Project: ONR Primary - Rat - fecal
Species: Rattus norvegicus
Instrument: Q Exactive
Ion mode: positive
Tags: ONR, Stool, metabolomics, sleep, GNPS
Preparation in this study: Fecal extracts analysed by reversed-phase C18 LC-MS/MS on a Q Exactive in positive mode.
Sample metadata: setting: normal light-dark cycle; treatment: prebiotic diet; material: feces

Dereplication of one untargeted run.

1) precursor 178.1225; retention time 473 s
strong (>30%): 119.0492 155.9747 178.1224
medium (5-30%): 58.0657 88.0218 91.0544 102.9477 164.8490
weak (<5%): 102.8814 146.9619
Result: Composition C11H16NO+; not identified further. Confidence 1.00.
Ranked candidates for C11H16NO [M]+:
  trimethyl(phenacyl)azanium, C[N+](C)(C)CC(=O)c1ccccc1: 23%
  (3-formylphenyl)methyl-trimethylazanium, C[N+](C)(C)Cc1cccc(C=O)c1: 18%
  (2-formylphenyl)methyl-trimethylazanium, C[N+](C)(C)Cc1ccccc1C=O: 17%
  (4-formylphenyl)methyl-trimethylazanium, C[N+](C)(C)Cc1ccc(C=O)cc1: 4%
  none of these: 38%
Annotated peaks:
  58.0657 C3H8N+ (loss of C8H8O)
  91.0544 C7H7+ (loss of C4H9NO)
  119.0492 C8H7O+ (loss of C3H9N)
  178.1224 precursor

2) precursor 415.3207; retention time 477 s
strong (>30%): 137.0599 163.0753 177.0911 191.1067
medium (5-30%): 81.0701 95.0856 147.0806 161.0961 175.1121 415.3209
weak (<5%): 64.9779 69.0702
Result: Composition C27H43O3+; not identified further. Class: Prenol lipids. Confidence 0.99.
Annotated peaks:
  69.0702 C5H9+
  81.0701 C6H9+
  95.0856 C7H11+
  137.0599 C8H9O2+
  147.0806 C10H11O+
  161.0961 C11H13O+
  163.0753 C10H11O2+
  175.1121 C12H15O+
  177.0911 C11H13O2+
  191.1067 C12H15O2+
  415.3209 precursor

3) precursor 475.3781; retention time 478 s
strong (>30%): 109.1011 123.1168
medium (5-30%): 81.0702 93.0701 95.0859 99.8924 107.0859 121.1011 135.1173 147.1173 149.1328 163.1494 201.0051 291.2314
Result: Composition C30H51O4+; not identified further. Confidence 0.98.
Annotated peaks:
  81.0702 C6H9+
  93.0701 C7H9+
  95.0859 C7H11+
  107.0859 C8H11+
  109.1011 C8H13+
  121.1011 C9H13+
  123.1168 C9H15+
  135.1173 C10H15+
  147.1173 C11H15+
  149.1328 C11H17+
  291.2314 C19H31O2+ (loss of C11H20O2)

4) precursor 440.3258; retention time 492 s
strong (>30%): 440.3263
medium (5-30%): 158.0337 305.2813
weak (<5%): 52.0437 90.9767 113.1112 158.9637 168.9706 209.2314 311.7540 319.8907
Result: Unassigned.

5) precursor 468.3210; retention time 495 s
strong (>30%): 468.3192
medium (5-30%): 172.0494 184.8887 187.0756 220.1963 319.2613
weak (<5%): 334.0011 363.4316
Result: Unknown.

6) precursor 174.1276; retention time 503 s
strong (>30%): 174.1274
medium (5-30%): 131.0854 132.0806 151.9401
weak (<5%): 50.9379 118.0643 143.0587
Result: Likely formula C12H15N ([M+H]+, ion C12H16N+). Confidence 0.92.
Ranked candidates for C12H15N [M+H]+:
  1-Butyl-1H-indole, CCCCn1ccc2ccccc21: 12%
  none of these: 88%
Annotated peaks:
  118.0643 C8H8N+ (loss of C4H8)
  131.0854 C10H11+ (loss of C2H5N)
  132.0806 C9H10N+ (loss of C3H6)
  174.1274 precursor

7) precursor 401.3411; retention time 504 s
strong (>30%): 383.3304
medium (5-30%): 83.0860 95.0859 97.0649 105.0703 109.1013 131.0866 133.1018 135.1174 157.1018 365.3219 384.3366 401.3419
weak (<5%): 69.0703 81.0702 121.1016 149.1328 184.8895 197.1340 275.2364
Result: Composition C27H45O2+; not identified further. Confidence 1.00.
Annotated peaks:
  69.0703 C5H9+
  81.0702 C6H9+
  83.0860 C6H11+
  95.0859 C7H11+
  97.0649 C6H9O+
  105.0703 C8H9+
  109.1013 C8H13+
  121.1016 C9H13+
  133.1018 C10H13+
  135.1174 C10H15+
  149.1328 C11H17+
  157.1018 C12H13+
  275.2364 C19H31O+ (loss of C8H14O)
  383.3304 C27H43O+ (loss of H2O)
  401.3419 precursor

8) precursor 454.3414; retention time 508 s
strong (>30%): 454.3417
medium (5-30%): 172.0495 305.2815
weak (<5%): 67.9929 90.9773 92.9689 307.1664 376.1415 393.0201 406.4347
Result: No annotation.
